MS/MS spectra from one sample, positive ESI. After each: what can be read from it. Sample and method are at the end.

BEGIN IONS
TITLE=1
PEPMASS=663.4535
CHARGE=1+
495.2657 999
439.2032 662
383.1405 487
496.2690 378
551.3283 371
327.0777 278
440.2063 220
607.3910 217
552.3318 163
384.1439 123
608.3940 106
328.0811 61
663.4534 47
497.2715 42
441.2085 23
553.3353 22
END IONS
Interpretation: [M+H]+ of Tris(2,4-di-tert-butylphenyl)phosphate (C42H63O4P); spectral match. CC(C)(C)c1ccc(OP(=O)(Oc2ccc(C(C)(C)C)cc2C(C)(C)C)Oc2ccc(C(C)(C)C)cc2C(C)(C)C)c(C(C)(C)C)c1. Eluted at 6.0 min.
Annotated peaks: 383.1405 C22H24O4P+; 439.2032 C26H32O4P+; 495.2657 C30H40O4P+; 551.3283 C34H48O4P+; 607.3910 C38H56O4P+ (loss of C4H8); 663.4534 precursor

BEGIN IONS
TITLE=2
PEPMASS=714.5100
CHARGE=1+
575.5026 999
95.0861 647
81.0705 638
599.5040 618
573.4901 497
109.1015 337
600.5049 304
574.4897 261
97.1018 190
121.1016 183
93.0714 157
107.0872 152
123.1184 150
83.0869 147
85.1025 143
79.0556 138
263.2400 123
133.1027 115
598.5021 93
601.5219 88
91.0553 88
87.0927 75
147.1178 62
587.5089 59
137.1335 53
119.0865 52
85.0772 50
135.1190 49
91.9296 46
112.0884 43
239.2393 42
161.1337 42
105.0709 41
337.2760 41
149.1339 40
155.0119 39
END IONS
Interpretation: phosphatidylethanolamine; PE 34:3; C39H72NO8P; [M+H]+. Eluted at 6.1 min.
Annotated peaks: 81.0705 C6H9+; 85.1025 C6H13+; 91.0553 C7H7+; 95.0861 C7H11+; 97.1018 C7H13+; 105.0709 C8H9+; 109.1015 C8H13+; 119.0865 C9H11+; 121.1016 C9H13+; 137.1335 C10H17+; 147.1178 C11H15+; 149.1339 C11H17+; 161.1337 C12H17+; 337.2760 C21H37O3+; 573.4901 C37H65O4+

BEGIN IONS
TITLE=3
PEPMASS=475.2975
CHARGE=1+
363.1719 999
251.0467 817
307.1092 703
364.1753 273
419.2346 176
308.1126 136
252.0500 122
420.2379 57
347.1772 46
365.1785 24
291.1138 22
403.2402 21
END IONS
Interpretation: Likely formula C28H43O4P ([M+H]+, ion C28H44O4P+). Eluted at 6.1 min.
Annotated peaks: 251.0467 C12H12O4P+; 307.1092 C16H20O4P+; 347.1772 C20H28O3P+; 363.1719 C20H28O4P+; 419.2346 C24H36O4P+ (loss of C4H8)
Ranked candidates for C28H43O4P [M+H]+: bis(2,4-ditert-butylphenyl) hydrogen phosphate, CC(C)(C)c1ccc(OP(=O)(O)Oc2ccc(C(C)(C)C)cc2C(C)(C)C)c(C(C)(C)C)c1 (30%); bis(2,6-ditert-butylphenyl) hydrogen phosphate, CC(C)(C)c1cccc(C(C)(C)C)c1OP(=O)(O)Oc1c(C(C)(C)C)cccc1C(C)(C)C (7%); CC(C)(C)CC(C)(C)c1ccc(OP(=O)(O)Oc2ccc(C(C)(C)CC(C)(C)C)cc2)cc1 (4%); bis(3,5-ditert-butylphenyl) hydrogen phosphate, CC(C)(C)c1cc(OP(=O)(O)Oc2cc(C(C)(C)C)cc(C(C)(C)C)c2)cc(C(C)(C)C)c1 (3%); other (56%)

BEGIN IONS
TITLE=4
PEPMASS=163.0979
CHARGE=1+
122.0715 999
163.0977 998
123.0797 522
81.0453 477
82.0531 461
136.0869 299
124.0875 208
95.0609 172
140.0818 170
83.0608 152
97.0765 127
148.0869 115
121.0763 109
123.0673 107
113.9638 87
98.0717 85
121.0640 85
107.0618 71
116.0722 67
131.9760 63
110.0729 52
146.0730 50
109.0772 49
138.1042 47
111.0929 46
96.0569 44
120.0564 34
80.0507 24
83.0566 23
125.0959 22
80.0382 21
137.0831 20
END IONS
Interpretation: Composition C8H11N4+; not identified further. Eluted at 6.2 min.
Annotated peaks: 81.0453 C4H5N2+ (loss of C4H6N2); 83.0608 C4H7N2+ (loss of C4H4N2); 95.0609 C5H7N2+ (loss of C3H4N2); 96.0569 C4H6N3+ (loss of C4H5N); 97.0765 C5H9N2+ (loss of C3H2N2); 98.0717 C4H8N3+ (loss of C4H3N); 109.0772 C6H9N2+ (loss of C2H2N2); 121.0763 C7H9N2+ (loss of CH2N2); 122.0715 C6H8N3+ (loss of C2H3N); 123.0673 C5H7N4+ (loss of C3H4); 123.0797 C6H9N3+•; 124.0875 C6H10N3+ (loss of C2HN); 136.0869 C7H10N3+ (loss of HCN); 163.0977 precursor

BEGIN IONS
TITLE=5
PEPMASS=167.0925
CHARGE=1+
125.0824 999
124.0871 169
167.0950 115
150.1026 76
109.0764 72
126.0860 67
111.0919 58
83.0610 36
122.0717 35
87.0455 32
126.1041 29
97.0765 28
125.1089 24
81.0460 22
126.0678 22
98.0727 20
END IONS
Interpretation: Likely formula C7H10N4O ([M+H]+, ion C7H11N4O+). Class: Organonitrogen compounds. Eluted at 6.3 min.
Annotated peaks: 109.0764 C6H9N2+ (loss of CH2N2O); 111.0919 C6H11N2+ (loss of CN2O); 124.0871 C6H10N3+ (loss of HNCO); 125.0824 C5H9N4+ (loss of C2H2O); 167.0950 precursor
Ranked candidates for C7H10N4O [M+H]+: CC(=O)Nc1nc(C)nc(C)n1 (in silico) (6%); CC(=O)Nc1nnc(C)c(C)n1 (in silico) (5%); N-[6-(methylamino)pyrimidin-4-yl]acetamide, CNc1cc(NC(C)=O)ncn1 (4%); other (85%)

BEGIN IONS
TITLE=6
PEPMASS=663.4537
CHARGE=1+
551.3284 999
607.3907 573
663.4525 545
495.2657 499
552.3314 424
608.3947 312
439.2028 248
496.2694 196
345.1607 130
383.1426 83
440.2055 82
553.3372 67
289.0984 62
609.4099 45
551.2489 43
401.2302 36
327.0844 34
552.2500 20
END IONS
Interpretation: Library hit: Tris(2,4-di-tert-butylphenyl)phosphate; C42H63O4P; [M+H]+; C(C)(C)(C)c1cc(C(C)(C)C)ccc1OP(=O)(Oc1ccc(C(C)(C)C)cc1C(C)(C)C)Oc1ccc(C(C)(C)C)cc1C(C)(C)C. Eluted at 6.4 min.
Annotated peaks: 383.1426 C22H24O4P+; 495.2657 C30H40O4P+; 551.3284 C34H48O4P+; 607.3907 C38H56O4P+ (loss of C4H8); 663.4525 precursor

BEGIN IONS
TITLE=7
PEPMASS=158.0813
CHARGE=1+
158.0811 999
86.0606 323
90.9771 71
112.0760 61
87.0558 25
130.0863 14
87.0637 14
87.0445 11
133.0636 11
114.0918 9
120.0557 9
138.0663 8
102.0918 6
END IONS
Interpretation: Composition C7H12NO3+; not identified further. Eluted at 6.7 min.
Annotated peaks: 86.0606 C4H8NO+ (loss of C3H4O2); 112.0760 C6H10NO+ (loss of CH2O2); 130.0863 C6H12NO2+ (loss of CO); 158.0811 precursor

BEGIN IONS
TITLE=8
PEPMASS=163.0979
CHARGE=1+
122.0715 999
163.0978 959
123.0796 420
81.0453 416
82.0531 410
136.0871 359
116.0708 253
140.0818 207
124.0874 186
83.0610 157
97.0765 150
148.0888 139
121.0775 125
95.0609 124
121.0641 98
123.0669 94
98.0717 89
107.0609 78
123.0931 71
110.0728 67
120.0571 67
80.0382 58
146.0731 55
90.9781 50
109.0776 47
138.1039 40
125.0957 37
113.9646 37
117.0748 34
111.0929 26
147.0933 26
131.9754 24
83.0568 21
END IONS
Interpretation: Composition C8H11N4+; not identified further. Eluted at 6.7 min.
Annotated peaks: 81.0453 C4H5N2+ (loss of C4H6N2); 83.0610 C4H7N2+ (loss of C4H4N2); 95.0609 C5H7N2+ (loss of C3H4N2); 97.0765 C5H9N2+ (loss of C3H2N2); 98.0717 C4H8N3+ (loss of C4H3N); 107.0609 C6H7N2+ (loss of C2H4N2); 120.0571 C6H6N3+ (loss of C2H5N); 122.0715 C6H8N3+ (loss of C2H3N); 123.0669 C5H7N4+ (loss of C3H4); 123.0796 C6H9N3+•; 123.0931 C7H11N2+ (loss of CN2); 124.0874 C6H10N3+ (loss of C2HN); 136.0871 C7H10N3+ (loss of HCN); 163.0978 precursor

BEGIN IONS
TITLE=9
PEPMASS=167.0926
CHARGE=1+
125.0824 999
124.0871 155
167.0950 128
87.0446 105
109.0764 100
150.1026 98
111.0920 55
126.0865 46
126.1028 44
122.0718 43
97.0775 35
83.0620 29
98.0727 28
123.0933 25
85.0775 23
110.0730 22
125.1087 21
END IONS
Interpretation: Likely formula C7H10N4O ([M+H]+, ion C7H11N4O+). Eluted at 6.7 min.
Annotated peaks: 109.0764 C6H9N2+ (loss of CH2N2O); 111.0920 C6H11N2+ (loss of CN2O); 122.0718 C6H8N3+ (loss of CH3NO); 124.0871 C6H10N3+ (loss of HNCO); 125.0824 C5H9N4+ (loss of C2H2O); 167.0950 precursor
Ranked candidates for C7H10N4O [M+H]+: CC(=O)Nc1nc(C)nc(C)n1 (in silico) (6%); CC(=O)Nc1nnc(C)c(C)n1 (in silico) (5%); N-[6-(methylamino)pyrimidin-4-yl]acetamide, CNc1cc(NC(C)=O)ncn1 (4%); other (85%)

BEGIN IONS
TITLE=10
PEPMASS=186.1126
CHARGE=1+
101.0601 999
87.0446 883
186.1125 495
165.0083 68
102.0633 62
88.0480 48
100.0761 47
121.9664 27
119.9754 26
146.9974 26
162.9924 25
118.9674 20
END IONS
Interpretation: Composition C9H16NO3+; not identified further. Eluted at 6.7 min.
Annotated peaks: 87.0446 C4H7O2+ (loss of C5H9NO); 100.0761 C5H10NO+ (loss of C4H6O2); 101.0601 C5H9O2+ (loss of C4H7NO); 186.1125 precursor

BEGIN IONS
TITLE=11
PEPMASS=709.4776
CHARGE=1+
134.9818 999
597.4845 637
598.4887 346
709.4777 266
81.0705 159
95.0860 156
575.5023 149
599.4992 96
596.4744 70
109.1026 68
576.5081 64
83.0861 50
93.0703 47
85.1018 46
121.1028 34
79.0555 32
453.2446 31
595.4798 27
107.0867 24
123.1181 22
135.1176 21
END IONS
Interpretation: Likely formula C38H71O8P ([M+Na]+, ion C38H71NaO8P+). Eluted at 6.9 min.
Annotated peaks: 81.0705 C6H9+; 83.0861 C6H11+; 85.1018 C6H13+; 93.0703 C7H9+; 95.0860 C7H11+; 134.9818 CH5NaO4P+; 575.5023 C35H68NaO4+; 709.4777 precursor
Ranked candidates for C38H71O8P [M+Na]+: CCCCCC=CCC=CCCCCCCCC(=O)OC(COC(=O)CCCCCCCCCCCCCCC)COP(=O)(O)OC (30%); CCCCCC=CCC=CCCCCCCCC(=O)OCC(COP(=O)(O)OC)OC(=O)CCCCCCCCCCCCCCC (in silico) (5%); CCCCCCC=CCC=CCCCCCCCC(=O)OC(COC(=O)CCCCCCCCCCCCCC)COP(=O)(O)OC (4%); CCCCCC=CCC=CCCCCCCCCCC(=O)OC(COC(=O)CCCCCCCCCCCCC)COP(=O)(O)OC (3%); other (58%)

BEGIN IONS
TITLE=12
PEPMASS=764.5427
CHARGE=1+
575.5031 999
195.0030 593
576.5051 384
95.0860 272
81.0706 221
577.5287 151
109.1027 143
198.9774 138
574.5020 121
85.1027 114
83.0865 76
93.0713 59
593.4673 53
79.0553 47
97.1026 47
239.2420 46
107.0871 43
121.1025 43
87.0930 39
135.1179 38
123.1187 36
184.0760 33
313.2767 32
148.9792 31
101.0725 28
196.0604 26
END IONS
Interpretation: Level 3: PG 34:2 | C40H75O10P | [M+NH4]+. Eluted at 7.4 min.
Annotated peaks: 79.0553 C6H7+; 81.0706 C6H9+; 83.0865 C6H11+; 95.0860 C7H11+; 121.1025 C9H13+; 575.5031 C37H67O4+

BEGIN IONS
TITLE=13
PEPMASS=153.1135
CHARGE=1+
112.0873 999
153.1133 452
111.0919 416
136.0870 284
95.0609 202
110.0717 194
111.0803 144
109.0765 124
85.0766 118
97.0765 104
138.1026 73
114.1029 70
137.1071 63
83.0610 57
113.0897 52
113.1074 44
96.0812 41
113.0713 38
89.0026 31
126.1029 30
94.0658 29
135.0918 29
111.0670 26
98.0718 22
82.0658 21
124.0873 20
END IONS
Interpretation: Composition C7H13N4+; not identified further. Eluted at 7.6 min.
Annotated peaks: 83.0610 C4H7N2+ (loss of C3H6N2); 85.0766 C4H9N2+ (loss of C3H4N2); 95.0609 C5H7N2+ (loss of C2H6N2); 96.0812 C6H10N+ (loss of CH3N3); 97.0765 C5H9N2+ (loss of C2H4N2); 109.0765 C6H9N2+ (loss of CH4N2); 110.0717 C5H8N3+ (loss of C2H5N); 111.0919 C6H11N2+ (loss of CH2N2); 112.0873 C5H10N3+ (loss of C2H3N); 113.1074 C6H13N2+ (loss of CN2); 114.1029 C5H12N3+ (loss of C2HN); 136.0870 C7H10N3+ (loss of NH3); 153.1133 precursor

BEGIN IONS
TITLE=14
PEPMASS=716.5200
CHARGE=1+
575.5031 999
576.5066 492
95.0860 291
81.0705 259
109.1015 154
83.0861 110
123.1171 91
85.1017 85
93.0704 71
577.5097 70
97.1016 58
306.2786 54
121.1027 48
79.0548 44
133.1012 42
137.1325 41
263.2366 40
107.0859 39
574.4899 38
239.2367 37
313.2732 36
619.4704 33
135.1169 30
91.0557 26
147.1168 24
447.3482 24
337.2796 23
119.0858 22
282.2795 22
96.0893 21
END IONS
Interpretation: PE 34:2, C39H74NO8P, [M+H]+; phosphatidylethanolamine by its class-specific fragments. Only the total of carbons and double bonds is known. Eluted at 7.7 min.
Annotated peaks: 79.0548 C6H7+; 81.0705 C6H9+; 83.0861 C6H11+; 85.1017 C6H13+; 93.0704 C7H9+; 95.0860 C7H11+; 97.1016 C7H13+; 109.1015 C8H13+; 123.1171 C9H15+; 133.1012 C10H13+; 137.1325 C10H17+; 575.5031 C37H67O4+

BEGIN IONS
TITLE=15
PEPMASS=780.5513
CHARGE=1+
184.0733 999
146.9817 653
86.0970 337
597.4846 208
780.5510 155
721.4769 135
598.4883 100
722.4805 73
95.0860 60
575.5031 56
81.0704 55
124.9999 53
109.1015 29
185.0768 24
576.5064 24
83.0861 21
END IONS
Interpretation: Composition C42H80NNaO8P+; not identified further. Eluted at 7.7 min.
Annotated peaks: 81.0704 C6H9+; 86.0970 C5H12N+; 95.0860 C7H11+; 146.9817 C2H5NaO4P+; 780.5510 precursor

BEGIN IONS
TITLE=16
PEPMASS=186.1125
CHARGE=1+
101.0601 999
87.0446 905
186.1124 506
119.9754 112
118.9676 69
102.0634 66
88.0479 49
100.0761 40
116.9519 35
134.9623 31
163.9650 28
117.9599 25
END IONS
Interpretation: Composition C9H16NO3+; not identified further. Eluted at 7.8 min.
Annotated peaks: 87.0446 C4H7O2+ (loss of C5H9NO); 100.0761 C5H10NO+ (loss of C4H6O2); 101.0601 C5H9O2+ (loss of C4H7NO); 186.1124 precursor

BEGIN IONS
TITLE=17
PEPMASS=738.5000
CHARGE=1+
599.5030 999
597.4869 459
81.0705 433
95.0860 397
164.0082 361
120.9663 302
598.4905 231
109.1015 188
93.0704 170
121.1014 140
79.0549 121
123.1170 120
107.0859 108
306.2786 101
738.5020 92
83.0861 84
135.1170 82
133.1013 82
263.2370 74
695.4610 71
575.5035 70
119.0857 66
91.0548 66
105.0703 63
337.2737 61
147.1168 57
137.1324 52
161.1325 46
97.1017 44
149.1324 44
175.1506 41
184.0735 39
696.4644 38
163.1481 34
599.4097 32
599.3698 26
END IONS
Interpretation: Likely formula C39H74NO8P ([M+Na]+, ion C39H74NNaO8P+). Eluted at 7.8 min.
Annotated peaks: 79.0549 C6H7+; 81.0705 C6H9+; 83.0861 C6H11+; 91.0548 C7H7+; 93.0704 C7H9+; 95.0860 C7H11+; 97.1017 C7H13+; 105.0703 C8H9+; 107.0859 C8H11+; 109.1015 C8H13+; 119.0857 C9H11+; 121.1014 C9H13+; 123.1170 C9H15+; 133.1013 C10H13+; 135.1170 C10H15+; 137.1324 C10H17+; 147.1168 C11H15+; 149.1324 C11H17+; 161.1325 C12H17+; 164.0082 C2H8NNaO4P+; 263.2370 C18H31O+; 306.2786 C18H37NNaO+; 597.4869 C37H66NaO4+; 599.5030 C37H68NaO4+; 738.5020 precursor

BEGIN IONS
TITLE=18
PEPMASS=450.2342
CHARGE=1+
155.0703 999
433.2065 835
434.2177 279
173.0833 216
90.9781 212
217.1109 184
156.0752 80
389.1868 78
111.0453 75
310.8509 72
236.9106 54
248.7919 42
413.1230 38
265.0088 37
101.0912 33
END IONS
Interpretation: Composition C20H36NO10+; not identified further. Class: Carboxylic acids and derivatives. Eluted at 7.9 min.
Annotated peaks: 111.0453 C6H7O2+; 155.0703 C8H11O3+; 173.0833 C11H11NO+•; 217.1109 C13H15NO2+•; 434.2177 C20H34O10+•

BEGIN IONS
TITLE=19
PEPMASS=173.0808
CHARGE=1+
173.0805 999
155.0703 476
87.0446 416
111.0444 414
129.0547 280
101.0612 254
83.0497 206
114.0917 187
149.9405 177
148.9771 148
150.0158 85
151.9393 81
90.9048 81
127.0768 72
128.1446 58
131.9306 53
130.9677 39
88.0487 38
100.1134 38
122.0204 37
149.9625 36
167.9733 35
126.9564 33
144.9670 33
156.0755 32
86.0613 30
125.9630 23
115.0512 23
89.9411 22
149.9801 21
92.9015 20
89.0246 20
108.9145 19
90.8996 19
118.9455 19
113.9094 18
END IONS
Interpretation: Composition C8H13O4+; not identified further. Eluted at 8.9 min.
Annotated peaks: 83.0497 C5H7O+ (loss of C3H6O3); 87.0446 C4H7O2+ (loss of C4H6O2); 89.0246 C3H5O3+ (loss of C5H8O); 111.0444 C6H7O2+ (loss of C2H6O2); 127.0768 C7H11O2+ (loss of CH2O2); 129.0547 C6H9O3+ (loss of C2H4O); 155.0703 C8H11O3+ (loss of H2O); 173.0805 precursor

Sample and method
MS platform: Q-Exactive
This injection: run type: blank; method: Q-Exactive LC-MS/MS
Title: 3D-Maize I
MassIVE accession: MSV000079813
